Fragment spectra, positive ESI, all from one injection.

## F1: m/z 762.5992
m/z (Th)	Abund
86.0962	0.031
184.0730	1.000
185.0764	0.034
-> C42H85NO8P+; most likely C42H84NO8P as [M+H]+. No structure assigned. Likely class: Glycerophospholipids. (p = 1.00). RT 20.6 min. Energy setting: 27.5.

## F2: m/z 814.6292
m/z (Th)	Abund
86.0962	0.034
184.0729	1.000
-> C46H89NO8P+; most likely C46H88NO8P as [M+H]+. No structure assigned. (p = 0.92). RT 20.5 min. Energy setting: 27.5.

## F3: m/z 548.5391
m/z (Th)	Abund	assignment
252.2677	0.120	C17H34N+
264.2677	1.000	C18H34N+
282.2782	0.145	C18H36NO+
-> Head-group and chain ions give ceramide: Cer 18:1;O2/18:0, C36H71NO3, [M+H-H2O]+. RT 20.5 min. Energy setting: 27.5.

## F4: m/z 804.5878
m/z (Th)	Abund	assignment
67.0543	0.220	C5H7+
79.0542	0.194	C6H7+
81.0698	0.198	C6H9+
91.0541	0.159	C7H7+
93.0697	0.232	C7H9+
95.0853	0.187	C7H11+
105.0697	0.117	C8H9+
107.0853	0.132	C8H11+
109.1009	0.093	C8H13+
119.0853	0.123	C9H11+
121.1010	0.114	C9H13+
131.0852	0.137	C10H11+
184.0730	0.857
185.0763	0.145
322.3455	0.194	C22H44N+
335.3304	0.125	C23H43O+
385.2725	1.000	C25H37O3+
420.3231	0.326	C22H47NO4P+
-> Ion formula C47H83NO7P+; adduct and structure open. (p = 1.00). RT 20.6 min. Energy setting: 27.5.

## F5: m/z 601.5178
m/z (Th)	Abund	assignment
67.0543	0.392	C5H7+
69.0699	0.363	C5H9+
81.0698	0.722	C6H9+
83.0854	0.404	C6H11+
93.0697	0.194	C7H9+
95.0854	0.766	C7H11+
97.1010	0.342	C7H13+
107.0854	0.157	C8H11+
109.1010	0.460	C8H13+
111.1167	0.137	C8H15+
121.1009	0.341	C9H13+
123.1165	0.282	C9H15+
135.1166	0.226	C10H15+
137.1322	0.146	C10H17+
149.1321	0.167	C11H17+
263.2338	0.186
545.4937	0.146	C36H65O3+ (C3H4O lost)
601.5173	1.000	C39H69O4+ precursor
-> Ion formula C39H69O4+; adduct and structure open. (p = 1.00). RT 20.6 min. Energy setting: 27.5.

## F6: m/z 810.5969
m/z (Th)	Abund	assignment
86.0963	0.125	C5H12N+
146.9815	0.260	C2H5NaO4P+
184.0730	1.000
605.5497	0.046	C39H73O4+
627.5300	0.102	C39H72NaO4+
669.5818	0.035
-> Ion formula C44H86NNaO8P+; adduct and structure open. (p = 0.95). RT 20.5 min. Energy setting: 27.5.

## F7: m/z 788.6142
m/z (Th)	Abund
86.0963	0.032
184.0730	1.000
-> C44H87NO8P+; most likely C44H86NO8P as [M+H]+. No structure assigned. Likely class: Glycerophospholipids. (p = 0.99). RT 20.5 min. Energy setting: 27.5.

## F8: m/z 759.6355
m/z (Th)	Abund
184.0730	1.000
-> [M+H]+ of SM 38:1;O2, C43H87N2O6P. (p = 1.00). RT 20.6 min. Energy setting: 27.5.

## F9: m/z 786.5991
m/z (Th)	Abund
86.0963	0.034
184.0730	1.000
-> Ion formula C44H85NO8P+; adduct and structure open. (p = 1.00). RT 20.5 min. Energy setting: 27.5.

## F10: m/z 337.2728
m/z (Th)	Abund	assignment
55.0546	0.153	C4H7+
57.0338	0.177	C3H5O+
67.0544	0.300	C5H7+
69.0699	0.301	C5H9+
81.0698	0.473	C6H9+
83.0854	0.291	C6H11+
93.0699	0.127	C7H9+
95.0854	0.557	C7H11+
97.1011	0.179	C7H13+
107.0853	0.111	C8H11+
109.1010	0.294	C8H13+
121.1010	0.137	C9H13+
123.1165	0.189	C9H15+
133.1008	0.096	C10H13+
135.1167	0.100	C10H15+
149.1323	0.087	C11H17+
263.2363	0.139	C18H31O+ (C3H6O2 lost)
337.2728	1.000	C21H37O3+ precursor
-> Ion formula C21H37O3+; adduct and structure open. (p = 1.00). RT 20.5 min. Energy setting: 27.5.

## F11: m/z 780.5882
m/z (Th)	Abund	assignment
67.0542	0.131	C5H7+
69.0699	0.085	C5H9+
79.0540	0.077	C6H7+
81.0697	0.203	C6H9+
83.0853	0.083	C6H11+
91.0541	0.081	C7H7+
93.0698	0.132	C7H9+
95.0854	0.157	C7H11+
107.0853	0.089	C8H11+
109.1009	0.080	C8H13+
119.0852	0.090	C9H11+
121.1010	0.132	C9H13+
133.1008	0.070	C10H13+
135.1165	0.078	C10H15+
294.3146	0.133	C20H40N+
307.2982	0.080	C21H39O+
389.3039	1.000	C25H41O3+
392.2914	0.263	C20H43NO4P+
-> Ion formula C45H83NO7P+; adduct and structure open. Likely class: Glycerophospholipids. (p = 1.00). RT 20.6 min. Energy setting: 27.5.

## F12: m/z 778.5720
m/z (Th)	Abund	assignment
57.0338	0.084	C3H5O+
57.0702	0.127	C4H9+
67.0542	0.149	C5H7+
69.0699	0.087	C5H9+
71.0855	0.129	C5H11+
79.0541	0.100	C6H7+
81.0699	0.180	C6H9+
85.1011	0.116	C6H13+
93.0697	0.133	C7H9+
95.0854	0.147	C7H11+
105.0697	0.102	C8H9+
107.0854	0.093	C8H11+
184.0730	1.000
185.0764	0.313
186.0776	0.245
294.3155	0.105	C20H40N+
387.2884	0.723	C25H39O3+
392.2916	0.216	C20H43NO4P+
-> Ion formula C45H81NO7P+; adduct and structure open. (p = 0.99). RT 20.5 min. Energy setting: 27.5.

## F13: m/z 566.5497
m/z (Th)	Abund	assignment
252.2678	0.115	C17H34N+
264.2678	1.000	C18H34N+
282.2783	0.143	C18H36NO+
-> Cer 18:1;O2/18:0, C36H71NO3, [M+H]+; ceramide by its class-specific fragments. Double-bond positions are not determined. RT 20.5 min. Energy setting: 27.5.

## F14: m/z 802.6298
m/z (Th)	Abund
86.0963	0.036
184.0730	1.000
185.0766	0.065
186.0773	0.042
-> [M+H]+ of PC 37:1, C45H88NO8P (rule-based lipid annotation). RT 20.6 min. Energy setting: 27.5.

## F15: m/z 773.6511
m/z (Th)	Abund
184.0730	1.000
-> [M+H]+ of SM 39:1;O2, C44H89N2O6P (rule-based lipid annotation). RT 20.6 min. Energy setting: 27.5.

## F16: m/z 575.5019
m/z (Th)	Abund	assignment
57.0702	0.554	C4H9+
67.0543	0.387	C5H7+
69.0699	0.287	C5H9+
71.0855	0.469	C5H11+
81.0698	0.753	C6H9+
83.0854	0.469	C6H11+
85.1010	0.365	C6H13+
93.0700	0.118	C7H9+
95.0854	1.000	C7H11+
97.1011	0.287	C7H13+
109.1010	0.562	C8H13+
121.1010	0.225	C9H13+
123.1167	0.350	C9H15+
135.1166	0.143	C10H15+
137.1322	0.155	C10H17+
239.2359	0.138	C16H31O+
263.2357	0.253	C18H31O+
575.5022	0.771	C37H67O4+ precursor
-> Ion formula C37H67O4+; adduct and structure open. Likely class: Glycerolipids. (p = 1.00). RT 20.6 min. Energy setting: 27.5.

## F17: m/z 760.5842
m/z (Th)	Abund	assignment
86.0962	0.032
184.0730	1.000
185.0766	0.068
619.5639	0.102	C40H75O4+
-> Ion formula C42H83NO8P+; adduct and structure open. Likely class: Glycerophospholipids. (p = 1.00). RT 20.6 min. Energy setting: 27.5.

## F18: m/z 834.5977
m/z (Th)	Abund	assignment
86.0963	0.053	C5H12N+
184.0730	1.000
185.0772	0.031
693.5793	0.059
-> Ion formula C48H85NO8P+; adduct and structure open. (p = 1.00). RT 20.4 min. Energy setting: 27.5.

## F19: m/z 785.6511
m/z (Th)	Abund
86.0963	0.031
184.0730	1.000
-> [M+H]+ of SM 40:2;O2, C45H89N2O6P. (p = 0.96). RT 20.5 min. Energy setting: 27.5.

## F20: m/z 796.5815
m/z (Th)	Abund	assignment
57.0702	0.203	C4H9+
67.0543	0.144	C5H7+
71.0855	0.193	C5H11+
81.0698	0.228	C6H9+
83.0854	0.125	C6H11+
85.1011	0.167	C6H13+
86.0963	0.398	C5H12N+
95.0853	0.233	C7H11+
97.1011	0.141	C7H13+
109.1011	0.127	C8H13+
119.0853	0.142	C9H11+
146.9816	0.361
184.0730	0.995
369.3348	0.226	C23H45O3+
612.5672	0.343
613.5706	1.000
655.5633	0.979	C43H75O4+
737.5616	0.391
-> Ion formula C45H83NO8P+; adduct and structure open. (p = 0.99). RT 20.4 min. Energy setting: 27.5.

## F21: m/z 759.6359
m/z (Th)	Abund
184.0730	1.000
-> [M+H]+ of SM 38:1;O2, C43H87N2O6P. (p = 1.00). RT 20.4 min. Energy setting: 27.5.

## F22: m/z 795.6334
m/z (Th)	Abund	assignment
57.0702	0.141	C4H9+
67.0543	0.104	C5H7+
71.0855	0.135	C5H11+
81.0698	0.116	C6H9+
85.1012	0.125	C6H13+
86.0963	0.302	C5H12N+
93.0697	0.082	C7H9+
95.0855	0.156	C7H11+
97.1012	0.082	C7H13+
120.9658	0.121
146.9815	0.274	C2H5NaO4P+
164.0078	0.216	C2H8NNaO4P+
184.0730	1.000
185.0766	0.074
612.5675	0.985	C39H75NNaO2+
654.5511	0.516
655.5609	0.161
736.5594	0.266	C41H80NNaO6P+ (C3H9N lost)
-> Ion formula C44H89N2NaO6P+; adduct and structure open. This ion alone may not settle the call. (p = 0.98). RT 20.6 min. Energy setting: 27.5.

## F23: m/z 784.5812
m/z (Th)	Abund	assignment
57.0702	0.032
71.0855	0.036
86.0963	0.035
146.9816	0.037
184.0730	1.000
262.2522	0.071	C18H32N+
263.2550	0.059
355.3200	0.057	C22H43O3+
643.5634	0.050	C40H76NaO4+
-> Ion formula C42H84NNaO8P+; adduct and structure open. This ion alone may not settle the call. (p = 0.98). RT 20.5 min. Energy setting: 27.5.

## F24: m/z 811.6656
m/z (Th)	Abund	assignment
86.0962	0.055	C5H12N+
146.9814	0.042
184.0729	1.000
185.0764	0.033
-> [M+H]+ of SM 42:3;O2, C47H91N2O6P. (p = 0.99). RT 20.5 min. Energy setting: 27.5.

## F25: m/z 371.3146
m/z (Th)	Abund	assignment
57.0702	0.151	C4H9+
71.0855	0.249	C5H11+
101.0595	0.265	C5H9O2+
111.0438	0.358	C6H7O2+
129.0543	1.000	C6H9O3+
147.0648	0.695	C6H11O4+
-> Di(2-ethylhexyl) adipate, C22H42O4, [M+H]+, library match (level 2). SMILES CCCCC(CC)COC(=O)CCCCC(=O)OCC(CC)CCCC. RT 20.5 min. Energy setting: 27.5.

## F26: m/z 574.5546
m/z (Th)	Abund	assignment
81.0698	0.034
95.0854	0.039
250.2523	0.108	C17H32N+
262.2523	1.000	C18H32N+
264.2678	0.044	C18H34N+
280.2628	0.146	C18H34NO+
-> Ion formula C38H72NO2+; adduct and structure open. Likely class: Fatty Acyls. (p = 1.00). RT 20.6 min. Energy setting: 27.5.

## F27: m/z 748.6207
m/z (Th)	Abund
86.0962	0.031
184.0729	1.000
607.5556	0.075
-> Level 3: PC O-34:0 | C42H86NO7P | [M+H]+. RT 20.4 min. Energy setting: 27.5.

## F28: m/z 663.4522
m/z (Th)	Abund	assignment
55.0293	0.039
57.0703	0.036
383.1399	0.031	C22H24O4P+
439.2024	0.232	C26H32O4P+
495.2646	1.000	C30H40O4P+
551.3276	0.441	C34H48O4P+
607.3898	0.098	C38H56O4P+ (C4H8 lost)
-> Neutral formula C42H63O4P ([M+H]+); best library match Tris(2,4-di-tert-butylphenyl)phosphate, SMILES CC(C)(C)c1ccc(OP(=O)(Oc2ccc(C(C)(C)C)cc2C(C)(C)C)Oc2ccc(C(C)(C)C)cc2C(C)(C)C)c(C(C)(C)C)c1. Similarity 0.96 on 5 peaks. RT 20.6 min. Energy setting: 27.5.

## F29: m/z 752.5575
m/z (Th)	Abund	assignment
67.0543	0.310	C5H7+
81.0698	0.502	C6H9+
88.1119	0.528	C5H14N+
91.0540	0.241	C7H7+
93.0698	0.278	C7H9+
95.0853	0.433	C7H11+
109.1009	0.233	C8H13+
119.0853	0.350	C9H11+
121.1009	0.327	C9H13+
133.1008	0.260	C10H13+
184.0730	1.000
185.0767	0.454
186.0772	0.412
203.1790	0.256	C15H23+
294.3150	0.329	C20H40N+
361.2729	0.833	C23H37O3+
389.3032	0.399	C25H41O3+
392.2910	0.510	C20H43NO4P+
-> Ion formula C43H79NO7P+; adduct and structure open. (p = 0.98). RT 20.5 min. Energy setting: 27.5.

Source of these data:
MS platform: Thermo Q Exactive Orbitrap
Run type: pooled QC
Method: positive mode
Sample metadata: genotype: CHCHD10 S55L Het; sample source: Heart; chromatography: Reversed phase; Imtakt Cadenza CD-C18 (150 x 2.1mm, 3um); material: Heart
Study: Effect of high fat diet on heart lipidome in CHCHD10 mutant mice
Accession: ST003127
